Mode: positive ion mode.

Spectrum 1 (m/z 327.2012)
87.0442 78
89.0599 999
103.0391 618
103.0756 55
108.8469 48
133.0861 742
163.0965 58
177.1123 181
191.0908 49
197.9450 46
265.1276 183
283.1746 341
heptaethylene glycol, OCCOCCOCCOCCOCCOCCOCCO; C14H30O8, [M+H]+. No standard was run. (p = 0.95). Retention 1.0 min.
Candidates for C14H30O8 [M+H]+, with the chance of each: heptaethylene glycol, OCCOCCOCCOCCOCCOCCOCCO 95%; other 5%
Peak formulas, by exact mass: 87.0442 C4H7O2+; 89.0599 C4H9O2+ from *CCOCCO; 103.0391 C4H7O3+; 103.0756 C5H11O2+; 133.0861 C6H13O3+ from *CCOCCOCCO; 163.0965 C7H15O4+ from *COCCOCCOCCO; 177.1123 C8H17O4+ from *CCOCCOCCOCCO; 265.1276 C11H21O7+; 283.1746 C12H27O7+

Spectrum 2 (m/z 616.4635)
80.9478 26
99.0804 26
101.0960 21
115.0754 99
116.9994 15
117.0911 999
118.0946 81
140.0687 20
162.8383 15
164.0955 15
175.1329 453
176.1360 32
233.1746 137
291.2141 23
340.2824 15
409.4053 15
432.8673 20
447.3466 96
PPG (10), CC(O)COC(C)COC(C)COC(C)COC(C)COC(C)COC(C)COC(C)COC(C)COC(C)CO or a close isomer (C30H62O11, [M+NH4]+). (p = 0.93). Retention 1.9 min.
Candidates for C30H62O11 [M+NH4]+, with the chance of each: PPG (10), CC(O)COC(C)COC(C)COC(C)COC(C)COC(C)COC(C)COC(C)COC(C)COC(C)CO 24%; CC(O)COC(C)COC(C)COC(C)COC(C)COCC(C)OCC(C)OCC(C)OCC(C)OCC(C)O 10%; other 66%
Peak formulas, by exact mass: 115.0754 C6H11O2+; 117.0911 C6H13O2+; 175.1329 C9H19O3+; 233.1746 C12H25O4+

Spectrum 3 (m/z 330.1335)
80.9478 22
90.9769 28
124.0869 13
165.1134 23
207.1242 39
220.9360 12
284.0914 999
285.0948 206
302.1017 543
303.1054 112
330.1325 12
C18H20NO5+; most likely C18H19NO5 as [M+H]+. No structure assigned. (p = 0.98). Retention 1.6 min.
Peak formulas, by exact mass: 284.0914 C16H14NO4+; 302.1017 C16H16NO5+; 330.1325 C18H20NO5+ (precursor)

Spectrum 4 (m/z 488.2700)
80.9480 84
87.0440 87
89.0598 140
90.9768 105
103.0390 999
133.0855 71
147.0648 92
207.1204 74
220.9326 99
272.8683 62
C20H42NO12+; most likely C20H38O12 as [M+NH4]+. No structure assigned. (p = 0.93). Retention 1.1 min.
Candidates for C20H38O12 [M+NH4]+, with the chance of each: COC(=O)CCOCCOCCOCCOCCOCCOCCOCCOCC(=O)O 24%; CC(=O)OCCOCCOCCOCCOCCOCCOCCOCCOCC(=O)O 17%; O=CCOCCOCCOCCOCCOCCOCCOCCOCCOCC(=O)O (in silico) 3%; other 56%
Peak formulas, by exact mass: 87.0440 C4H7O2+; 89.0598 C4H9O2+; 103.0390 C4H7O3+; 133.0855 C6H13O3+; 147.0648 C6H11O4+

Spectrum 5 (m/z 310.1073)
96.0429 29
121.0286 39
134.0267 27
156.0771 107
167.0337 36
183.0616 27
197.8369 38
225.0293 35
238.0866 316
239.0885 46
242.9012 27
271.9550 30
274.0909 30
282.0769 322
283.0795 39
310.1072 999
C18H16NO4+; most likely C18H15NO4 as [M+H]+. No structure assigned. (p = 0.94). Retention 1.1 min.
Candidates for C18H15NO4 [M+H]+, with the chance of each: ethyl 4-(1,3-dioxo-4H-isoquinolin-2-yl)benzoate, CCOC(=O)c1ccc(N2C(=O)Cc3ccccc3C2=O)cc1 13%; ethyl 4-[(2-oxochromen-4-yl)amino]benzoate, CCOC(=O)c1ccc(Nc2cc(=O)oc3ccccc23)cc1 5%; ethyl 2-(4-hydroxyphenyl)-4-oxoquinoline-1-carboxylate, CCOC(=O)n1c(-c2ccc(O)cc2)cc(=O)c2ccccc21 4%; other 78%
Peak formulas, by exact mass: 121.0286 C7H5O2+; 167.0337 C8H7O4+; 238.0866 C15H12NO2+; 282.0769 C16H12NO4+; 310.1072 C18H16NO4+ (precursor)

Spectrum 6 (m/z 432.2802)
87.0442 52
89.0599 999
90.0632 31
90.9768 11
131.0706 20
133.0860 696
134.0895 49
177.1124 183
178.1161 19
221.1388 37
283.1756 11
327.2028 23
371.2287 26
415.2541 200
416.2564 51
Nonaethylene glycol, OCCOCCOCCOCCOCCOCCOCCOCCOCCO or a close isomer (C18H38O10, [M+NH4]+). (p = 0.94). Retention 1.1 min.
Candidates for C18H38O10 [M+NH4]+, with the chance of each: Nonaethylene glycol, OCCOCCOCCOCCOCCOCCOCCOCCOCCO 44%; other 56%
Peak formulas, by exact mass: 87.0442 C4H7O2+; 89.0599 C4H9O2+; 133.0860 C6H13O3+; 177.1124 C8H17O4+; 415.2541 C18H39O10+

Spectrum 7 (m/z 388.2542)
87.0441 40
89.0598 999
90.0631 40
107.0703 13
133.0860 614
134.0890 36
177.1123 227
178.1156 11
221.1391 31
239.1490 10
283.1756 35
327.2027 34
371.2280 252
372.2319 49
Octaethylene glycol, OCCOCCOCCOCCOCCOCCOCCOCCO or a close isomer (C16H34O9, [M+NH4]+). (p = 0.93). Retention 1.0 min.
Candidates for C16H34O9 [M+NH4]+, with the chance of each: Octaethylene glycol, OCCOCCOCCOCCOCCOCCOCCOCCO 45%; other 55%
Peak formulas, by exact mass: 89.0598 C4H9O2+; 133.0860 C6H13O3+; 177.1123 C8H17O4+; 371.2280 C16H35O9+

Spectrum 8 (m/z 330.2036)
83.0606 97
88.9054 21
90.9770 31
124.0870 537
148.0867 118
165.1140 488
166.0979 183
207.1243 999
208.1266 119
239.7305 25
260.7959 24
Unknown. Retention 1.0 min.

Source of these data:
Acquired on: Q Exactive
Sample metadata: run type: blank
Title: ONR MouseStudy
